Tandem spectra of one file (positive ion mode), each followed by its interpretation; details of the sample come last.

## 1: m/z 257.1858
70.066 | 6 "C4H8N+ (C9H17NO3 lost)"
71.050 | 6 "C4H7O+ (C9H18N2O2 lost)"
81.070 | 33 "C6H9+ (C7H16N2O3 lost)"
83.086 | 10 "C6H11+ (C7H14N2O3 lost)"
84.045 | 4 "C4H6NO+ (C9H19NO2 lost)"
85.065 | 4 "C5H9O+ (C8H16N2O2 lost)"
86.097 | 5 "C5H12N+ (C8H13NO3 lost)"
95.086 | 100 "C7H11+ (C6H14N2O3 lost)"
97.102 | 12 "C7H13+ (C6H12N2O3 lost)"
109.102 | 35 "C8H13+ (C5H12N2O3 lost)"
151.148 | 41 "C11H19+ (C2H6N2O3 lost)"
168.138 | 5 "C10H18NO+ (C3H7NO2 lost)"
169.159 | 15 "C11H21O+ (C2H4N2O2 lost)"
194.154 | 17 "C12H20NO+ (CH5NO2 lost)"
196.170 | 11 "C12H22NO+ (CH3NO2 lost)"
212.164 | 69 "C12H22NO2+ (CH3NO lost)"
257.185 | 62 "precursor"
Annotation: Ion C13H25N2O3+, likely [M+H]+ of C13H24N2O3; structure open. Likely class: Carboxylic acids and derivatives. RT = 8.8 min

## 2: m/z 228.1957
81.070 | 4 "C6H9+ (C7H17NO2 lost)"
95.086 | 15 "C7H11+ (C6H15NO2 lost)"
109.102 | 6 "C8H13+ (C5H13NO2 lost)"
151.148 | 6 "C11H19+ (C2H7NO2 lost)"
186.185 | 100 "C11H24NO+ (C2H2O lost)"
228.196 | 36 "precursor"
Annotation: The ion is C13H26NO2+. RT = 8.8 min

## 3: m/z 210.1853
81.070 | 34 "C6H9+ (C7H15NO lost)"
83.086 | 9 "C6H11+ (C7H13NO lost)"
95.086 | 100 "C7H11+ (C6H13NO lost)"
109.102 | 30 "C8H13+ (C5H11NO lost)"
151.148 | 39 "C11H19+ (C2H5NO lost)"
168.175 | 20 "C11H22N+ (C2H2O lost)"
210.185 | 49 "precursor"
Annotation: The ion is C13H24NO+. RT = 8.8 min

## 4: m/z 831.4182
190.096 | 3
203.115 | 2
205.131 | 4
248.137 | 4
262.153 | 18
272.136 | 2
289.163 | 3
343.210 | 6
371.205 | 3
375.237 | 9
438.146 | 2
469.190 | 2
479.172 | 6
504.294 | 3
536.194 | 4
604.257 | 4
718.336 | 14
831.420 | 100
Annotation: No confident match or formula. RT = 8.9 min

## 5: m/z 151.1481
81.070 | 38 "C6H9+ (C5H10 lost)"
83.086 | 7 "C6H11+ (C5H8 lost)"
93.070 | 4 "C7H9+ (C4H10 lost)"
95.086 | 100 "C7H11+ (C4H8 lost)"
109.101 | 31 "C8H13+ (C3H6 lost)"
151.148 | 5 "precursor"
Annotation: The ion is C11H19+. RT = 8.9 min

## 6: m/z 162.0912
80.050 | 2 "C5H6N+ (C5H6O lost)"
91.055 | 1 "C7H7+ (C3H5NO lost)"
93.070 | 1 "C7H9+ (C3H3NO lost)"
95.050 | 2 "C6H7O+ (C4H5N lost)"
106.066 | 3 "C7H8N+ (C3H4O lost)"
117.070 | 3 "C9H9+ (CH3NO lost)"
118.065 | 2 "C8H8N+ (C2H4O lost)"
119.073 | 3
120.081 | 35 "C8H10N+ (C2H2O lost)"
133.051 | 5
134.060 | 2 "C8H8NO+ (C2H4 lost)"
134.096 | 13 "C9H12N+ (CO lost)"
135.067 | 2
144.081 | 7 "C10H10N+ (H2O lost)"
147.068 | 2
162.091 | 100 "precursor"
Annotation: The ion is C10H12NO+. RT = 8.9 min

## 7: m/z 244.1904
81.070 | 9 "C6H9+ (C7H17NO3 lost)"
83.086 | 5 "C6H11+ (C7H15NO3 lost)"
95.086 | 11 "C7H11+ (C6H15NO3 lost)"
96.045 | 9 "C5H6NO+ (C8H20O2 lost)"
124.039 | 6
137.133 | 6 "C10H17+ (C3H9NO3 lost)"
149.132 | 4 "C11H17+ (C2H9NO3 lost)"
172.169 | 100 "C10H22NO+ (C3H4O2 lost)"
184.170 | 35 "C11H22NO+ (C2H4O2 lost)"
214.180 | 63 "C12H24NO2+ (CH2O lost)"
226.061 | 9
226.180 | 23 "C13H24NO2+ (H2O lost)"
Annotation: Ion C13H26NO3+, likely [M+H]+ of C13H25NO3; structure open. RT = 8.9 min

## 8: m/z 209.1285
137.107 | 20 "C8H13N2+ (C3H4O2 lost)"
163.123 | 100 "C10H15N2+ (CH2O2 lost)"
191.118 | 33 "C11H15N2O+ (H2O lost)"
209.128 | 51 "precursor"
Annotation: The ion is C11H17N2O2+. RT = 9.0 min

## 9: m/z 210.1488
79.055 | 6 "C6H7+ (C6H13NO2 lost)"
81.070 | 14 "C6H9+ (C6H11NO2 lost)"
83.086 | 2 "C6H11+ (C6H9NO2 lost)"
91.055 | 8 "C7H7+ (C5H13NO2 lost)"
93.070 | 10 "C7H9+ (C5H11NO2 lost)"
95.086 | 27 "C7H11+ (C5H9NO2 lost)"
105.070 | 9 "C8H9+ (C4H11NO2 lost)"
107.086 | 8 "C8H11+ (C4H9NO2 lost)"
109.102 | 8 "C8H13+ (C4H7NO2 lost)"
119.086 | 12 "C9H11+ (C3H9NO2 lost)"
121.101 | 10 "C9H13+ (C3H7NO2 lost)"
147.117 | 32 "C11H15+ (CH5NO2 lost)"
149.132 | 6 "C11H17+ (CH3NO2 lost)"
151.148 | 7 "C11H19+ (CHNO2 lost)"
164.126 | 4
165.127 | 16 "C11H17O+ (CH3NO lost)"
168.175 | 5
210.149 | 100 "precursor"
Annotation: The ion is C12H20NO2+. RT = 9.0 min

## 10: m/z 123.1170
79.055 | 11 "C6H7+ (C3H8 lost)"
81.070 | 100 "C6H9+ (C3H6 lost)"
95.086 | 9 "C7H11+ (C2H4 lost)"
123.117 | 25 "precursor"
Annotation: The ion is C9H15+. RT = 9.0 min

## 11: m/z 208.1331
91.055 | 26 "C7H7+ (C5H11NO2 lost)"
93.070 | 6 "C7H9+ (C5H9NO2 lost)"
105.070 | 7 "C8H9+ (C4H9NO2 lost)"
117.070 | 11 "C9H9+ (C3H9NO2 lost)"
119.086 | 100 "C9H11+ (C3H7NO2 lost)"
121.101 | 9 "C9H13+ (C3H5NO2 lost)"
135.117 | 4 "C10H15+ (C2H3NO2 lost)"
145.101 | 25 "C11H13+ (CH5NO2 lost)"
147.117 | 29 "C11H15+ (CH3NO2 lost)"
163.112 | 22 "C11H15O+ (CH3NO lost)"
173.096 | 18 "C12H13O+ (H2O + NH3 lost)"
190.122 | 7 "C12H16NO+ (H2O lost)"
191.107 | 29 "C12H15O2+ (NH3 lost)"
208.133 | 44 "precursor"
Annotation: The ion is C12H18NO2+. RT = 9.0 min

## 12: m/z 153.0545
79.055 | 14 "C6H7+ (C2H2O3 lost)"
81.070 | 8 "C6H9+ (C2O3 lost)"
91.055 | 6 "C7H7+ (CH2O3 lost)"
93.070 | 13
95.050 | 9 "C6H7O+ (C2H2O2 lost)"
95.086 | 5
97.065 | 7 "C6H9O+ (C2O2 lost)"
107.049 | 8 "C7H7O+ (CH2O2 lost)"
107.086 | 40
109.102 | 6
111.081 | 9
125.096 | 7
135.044 | 100 "C8H7O2+ (H2O lost)"
135.081 | 7
135.117 | 5
Annotation: Ion C8H9O3+, likely [M+H]+ of C8H8O3; structure open. RT = 9.1 min

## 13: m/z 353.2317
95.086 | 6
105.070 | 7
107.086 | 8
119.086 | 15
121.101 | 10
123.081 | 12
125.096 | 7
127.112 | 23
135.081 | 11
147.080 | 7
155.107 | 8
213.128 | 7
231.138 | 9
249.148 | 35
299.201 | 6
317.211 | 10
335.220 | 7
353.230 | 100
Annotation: Unassigned. RT = 9.1 min

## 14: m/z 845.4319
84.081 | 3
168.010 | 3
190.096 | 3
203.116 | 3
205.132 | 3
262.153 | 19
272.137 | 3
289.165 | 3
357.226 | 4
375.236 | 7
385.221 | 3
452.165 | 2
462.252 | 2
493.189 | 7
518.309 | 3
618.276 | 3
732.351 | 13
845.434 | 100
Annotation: Unassigned. RT = 9.1 min

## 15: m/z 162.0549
91.055 | 10 "C7H7+ (C2HNO2 lost)"
116.050 | 16 "C8H6N+ (CH2O2 lost)"
118.065 | 100 "C8H8N+ (CO2 lost)"
134.060 | 5 "C8H8NO+ (CO lost)"
144.044 | 20 "C9H6NO+ (H2O lost)"
162.055 | 47 "precursor"
Annotation: Putatively Indole-3-carboxylic acid (C9H7NO2, [M+H]+): O=C(O)c1c[nH]c2ccccc12. (Organoheterocyclic compounds / Indoles and derivatives). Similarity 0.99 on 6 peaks. RT = 9.2 min

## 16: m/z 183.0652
71.013 | 8 "C3H3O2+ (C6H8O2 lost)"
81.070 | 10 "C6H9+ (C3H2O4 lost)"
83.013 | 35 "C4H3O2+ (C5H8O2 lost)"
83.050 | 50 "C5H7O+ (C4H4O3 lost)"
109.065 | 13 "C7H9O+ (C2H2O3 lost)"
111.044 | 28 "C6H7O2+ (C3H4O2 lost)"
126.068 | 11
127.039 | 9 "C6H7O3+ (C3H4O lost)"
127.075 | 5 "C7H11O2+ (C2O2 lost)"
137.060 | 33 "C8H9O2+ (CH2O2 lost)"
139.039 | 22 "C7H7O3+ (C2H4O lost)"
154.062 | 16 "C8H10O3+•"
155.070 | 100 "C8H11O3+ (CO lost)"
183.065 | 87 "precursor"
Annotation: The ion is C9H11O4+. RT = 9.2 min

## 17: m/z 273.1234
91.055 | 90 "C7H7+ (C8H10N2O3 lost)"
137.071 | 12 "C7H9N2O+ (C8H8O2 lost)"
155.085 | 11 "C12H11+ (C3H6N2O3 lost)"
182.096 | 23 "C13H12N+ (C2H5NO3 lost)"
183.080 | 6
185.107 | 52 "C12H13N2+ (C3H4O3 lost)"
196.113 | 7 "C14H14N+ (CH3NO3 lost)"
199.123 | 10 "C13H15N2+ (C2H2O3 lost)"
210.091 | 16 "C14H12NO+ (CH5NO2 lost)"
211.075 | 11 "C14H11O2+ (CH6N2O lost)"
212.108 | 7 "C14H14NO+ (CH3NO2 lost)"
213.103 | 26 "C13H13N2O+ (C2H4O2 lost)"
214.123 | 8 "C14H16NO+ (CHNO2 lost)"
227.118 | 22 "C14H15N2O+ (CH2O2 lost)"
228.102 | 81 "C14H14NO2+ (CH3NO lost)"
255.113 | 66 "C15H15N2O2+ (H2O lost)"
255.149 | 17
273.124 | 100 "precursor"
Annotation: The ion is C15H17N2O3+. RT = 9.2 min

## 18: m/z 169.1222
79.055 | 10 "C6H7+ (C4H10O2 lost)"
81.070 | 100 "C6H9+ (C4H8O2 lost)"
83.013 | 5 "C4H3O2+ (C6H14 lost)"
85.065 | 8 "C5H9O+ (C5H8O lost)"
93.070 | 9 "C7H9+ (C3H8O2 lost)"
95.050 | 8 "C6H7O+ (C4H10O lost)"
95.086 | 72 "C7H11+ (C3H6O2 lost)"
99.044 | 9 "C5H7O2+ (C5H10 lost)"
105.070 | 8 "C8H9+ (C2H8O2 lost)"
109.065 | 8 "C7H9O+ (C3H8O lost)"
109.101 | 6 "C8H13+ (C2H4O2 lost)"
111.081 | 7 "C7H11O+ (C3H6O lost)"
123.081 | 27 "C8H11O+ (C2H6O lost)"
123.117 | 52 "C9H15+ (CH2O2 lost)"
133.101 | 5 "C10H13+ (2 H2O lost)"
141.091 | 6 "C8H13O2+ (C2H4 lost)"
151.112 | 10 "C10H15O+ (H2O lost)"
154.062 | 25
Annotation: Ion C10H17O2+, likely [M+H]+ of C10H16O2; structure open. RT = 9.2 min

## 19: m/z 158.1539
71.050 | 11 "C4H7O+ (C5H13N lost)"
81.070 | 43 "C6H9+ (C3H11NO lost)"
83.086 | 33 "C6H11+ (C3H9NO lost)"
85.065 | 3 "C5H9O+ (C4H11N lost)"
95.086 | 3 "C7H11+ (C2H9NO lost)"
97.102 | 5 "C7H13+ (C2H7NO lost)"
123.117 | 48 "C9H15+ (H2O + NH3 lost)"
158.154 | 100 "precursor"
Annotation: The ion is C9H20NO+. RT = 9.2 min

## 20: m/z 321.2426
81.070 | 9 "C6H9+"
93.070 | 15 "C7H9+"
95.086 | 8 "C7H11+"
99.081 | 9 "C6H11O+"
105.070 | 13 "C8H9+"
107.086 | 25 "C8H11+"
109.102 | 11 "C8H13+"
127.112 | 26 "C8H15O+ (C12H18O2 lost)"
133.101 | 13 "C10H13+ (C10H20O3 lost)"
151.112 | 100 "C10H15O+ (C10H18O2 lost)"
155.107 | 15 "C9H15O2+ (C11H18O lost)"
159.117 | 9 "C12H15+ (C8H18O3 lost)"
183.138 | 23 "C11H19O2+ (C9H14O lost)"
199.148 | 9
217.159 | 18 "C15H21O+ (C5H12O2 lost)"
285.221 | 10 "C20H29O+ (2 H2O lost)"
303.232 | 24 "C20H31O2+ (H2O lost)"
321.243 | 12 "precursor"
Annotation: The ion is C20H33O3+. RT = 9.3 min

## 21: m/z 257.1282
81.070 | 6 "C6H9+ (C9H8N2O2 lost)"
82.066 | 21 "C5H8N+ (C10H9NO2 lost)"
84.081 | 59 "C5H10N+ (C10H7NO2 lost)"
91.055 | 21 "C7H7+ (C8H10N2O2 lost)"
95.086 | 9 "C7H11+ (C8H6N2O2 lost)"
138.079 | 14 "C7H10N2O+•"
140.071 | 20 "C7H10NO2+ (C8H7N lost)"
146.060 | 25 "C9H8NO+ (C6H9NO lost)"
157.178 | 6
166.074 | 8 "C8H10N2O2+•"
172.112 | 5 "C12H14N+ (C3H3NO2 lost)"
174.128 | 5 "C12H16N+ (C3HNO2 lost)"
201.139 | 24 "C13H17N2+ (C2O2 lost)"
212.147 | 6
229.133 | 64 "C14H17N2O+ (CO lost)"
239.183 | 5
239.220 | 5
257.128 | 100 "precursor"
Annotation: The ion is C15H17N2O2+. RT = 9.3 min

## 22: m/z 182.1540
70.066 | 11 "C4H8N+ (C7H12O lost)"
81.070 | 10 "C6H9+ (C5H11NO lost)"
83.086 | 14 "C6H11+ (C5H9NO lost)"
84.081 | 7 "C5H10N+ (C6H10O lost)"
95.086 | 7 "C7H11+ (C4H9NO lost)"
97.102 | 3 "C7H13+ (C4H7NO lost)"
98.060 | 32 "C5H8NO+ (C6H12 lost)"
98.097 | 4 "C6H12N+ (C5H8O lost)"
100.076 | 4 "C5H10NO+ (C6H10 lost)"
112.076 | 21 "C6H10NO+ (C5H10 lost)"
112.112 | 3 "C7H14N+ (C4H6O lost)"
126.091 | 26 "C7H12NO+ (C4H8 lost)"
137.132 | 3 "C10H17+ (CH3NO lost)"
140.107 | 9 "C8H14NO+ (C3H6 lost)"
154.159 | 8 "C10H20N+ (CO lost)"
165.127 | 6 "C11H17O+ (NH3 lost)"
167.073 | 4
182.154 | 100 "precursor"
Annotation: The ion is C11H20NO+. RT = 9.3 min

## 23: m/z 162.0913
117.070 | 6 "C9H9+ (CH3NO lost)"
120.081 | 11 "C8H10N+ (C2H2O lost)"
144.081 | 100 "C10H10N+ (H2O lost)"
162.091 | 16 "precursor"
Annotation: Ion C10H12NO+, likely [M+H]+ of C10H11NO; structure open. Likely class: Indoles and derivatives. RT = 9.3 min.
Ranked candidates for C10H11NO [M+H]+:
  Indole-3-ethanol, OCCc1c[nH]c2ccccc12 0.32
  2-(2H-isoindol-5-yl)ethanol, OCCc1ccc2c[nH]cc2c1 0.03
  none of these 0.65

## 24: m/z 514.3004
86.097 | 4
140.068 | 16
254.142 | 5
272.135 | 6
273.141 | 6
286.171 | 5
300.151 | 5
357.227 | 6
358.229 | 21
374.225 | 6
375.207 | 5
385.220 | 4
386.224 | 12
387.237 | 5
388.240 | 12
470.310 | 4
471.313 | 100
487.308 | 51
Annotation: Not annotated. RT = 9.3 min

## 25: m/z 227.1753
81.071 | 5 "C6H9+ (C6H14N2O2 lost)"
83.086 | 100 "C6H11+ (C6H12N2O2 lost)"
84.081 | 6 "C5H10N+ (C7H13NO2 lost)"
86.097 | 54 "C5H12N+ (C7H11NO2 lost)"
89.035 | 8 "C2H5N2O2+ (C10H18 lost)"
97.102 | 29 "C7H13+ (C5H10N2O2 lost)"
98.061 | 21 "C5H8NO+ (C7H15NO lost)"
98.097 | 6 "C6H12N+ (C6H11NO2 lost)"
101.035 | 31 "C3H5N2O2+ (C9H18 lost)"
112.076 | 11 "C6H10NO+ (C6H13NO lost)"
114.092 | 8 "C6H12NO+ (C6H11NO lost)"
126.092 | 17 "C7H12NO+ (C5H11NO lost)"
140.107 | 6 "C8H14NO+ (C4H9NO lost)"
154.159 | 17 "C10H20N+ (C2H3NO2 lost)"
182.154 | 85 "C11H20NO+ (CH3NO lost)"
185.071 | 6
199.181 | 8 "C11H23N2O+ (CO lost)"
227.175 | 35 "precursor"
Annotation: Ion C12H23N2O2+, likely [M+H]+ of C12H22N2O2; structure open. Likely class: Carboxylic acids and derivatives. RT = 9.4 min.
Ranked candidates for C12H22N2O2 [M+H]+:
  1,4-diazacyclotetradecane-2,3-dione, O=C1NCCCCCCCCCCNC1=O 0.08
  CCCCCC=CCCCNC(=O)C(N)=O (in silico) 0.04
  none of these 0.88

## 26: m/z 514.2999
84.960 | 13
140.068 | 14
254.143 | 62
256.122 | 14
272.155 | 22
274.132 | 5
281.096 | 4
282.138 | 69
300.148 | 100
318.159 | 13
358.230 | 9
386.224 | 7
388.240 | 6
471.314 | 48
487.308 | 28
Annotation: Unknown. RT = 9.4 min

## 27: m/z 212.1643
70.066 | 5 "C4H8N+ (C8H14O2 lost)"
71.050 | 15 "C4H7O+ (C8H15NO lost)"
72.045 | 4 "C3H6NO+ (C9H16O lost)"
79.055 | 5 "C6H7+ (C6H15NO2 lost)"
81.070 | 7 "C6H9+ (C6H13NO2 lost)"
83.086 | 7 "C6H11+ (C6H11NO2 lost)"
86.097 | 4 "C5H12N+ (C7H10O2 lost)"
93.070 | 14 "C7H9+ (C5H13NO2 lost)"
95.086 | 38 "C7H11+ (C5H11NO2 lost)"
97.102 | 4 "C7H13+ (C5H9NO2 lost)"
107.086 | 13 "C8H11+ (C4H11NO2 lost)"
109.102 | 5 "C8H13+ (C4H9NO2 lost)"
135.117 | 24 "C10H15+ (C2H7NO2 lost)"
152.143 | 11 "C10H18N+ (C2H4O2 lost)"
170.154 | 100 "C10H20NO+ (C2H2O lost)"
170.190 | 7
212.165 | 35 "precursor"
Annotation: The ion is C12H22NO2+. RT = 9.4 min

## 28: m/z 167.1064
71.050 | 11 "C4H7O+ (C6H8O lost)"
79.055 | 31 "C6H7+ (C4H8O2 lost)"
81.070 | 49 "C6H9+ (C4H6O2 lost)"
83.050 | 7 "C5H7O+ (C5H8O lost)"
93.070 | 30 "C7H9+ (C3H6O2 lost)"
95.086 | 14 "C7H11+ (C3H4O2 lost)"
97.065 | 32 "C6H9O+ (C4H6O lost)"
105.070 | 11 "C8H9+ (C2H6O2 lost)"
107.086 | 11 "C8H11+ (C2H4O2 lost)"
109.065 | 10 "C7H9O+ (C3H6O lost)"
121.065 | 18 "C8H9O+ (C2H6O lost)"
121.101 | 77 "C9H13+ (CH2O2 lost)"
123.117 | 13 "C9H15+ (CO2 lost)"
125.060 | 62 "C7H9O2+ (C3H6 lost)"
139.112 | 27 "C9H15O+ (CO lost)"
149.060 | 46
149.096 | 12 "C10H13O+ (H2O lost)"
167.106 | 100 "precursor"
Annotation: Ion C10H15O2+, likely [M+H]+ of C10H14O2; structure open. RT = 9.4 min

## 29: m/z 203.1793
79.055 | 5 "C6H7+ (C9H16 lost)"
81.070 | 32 "C6H9+ (C9H14 lost)"
91.055 | 8 "C7H7+ (C8H16 lost)"
93.070 | 14 "C7H9+ (C8H14 lost)"
95.086 | 47 "C7H11+ (C8H12 lost)"
105.070 | 36 "C8H9+ (C7H14 lost)"
107.086 | 29 "C8H11+ (C7H12 lost)"
109.102 | 29 "C8H13+ (C7H10 lost)"
119.086 | 30 "C9H11+ (C6H12 lost)"
121.101 | 13 "C9H13+ (C6H10 lost)"
123.117 | 6 "C9H15+ (C6H8 lost)"
133.101 | 26 "C10H13+ (C5H10 lost)"
144.081 | 41
147.117 | 58 "C11H15+ (C4H8 lost)"
161.132 | 19 "C12H17+ (C3H6 lost)"
175.148 | 9 "C13H19+ (C2H4 lost)"
185.108 | 5
203.179 | 100 "precursor"
Annotation: The ion is C15H23+. RT = 9.4 min

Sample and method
Sample origin: Streptomyces scabies
Mass spectrometer: Q Exactive
Run details: genotype: knockout; medium: YMS; extract: methanol
Project: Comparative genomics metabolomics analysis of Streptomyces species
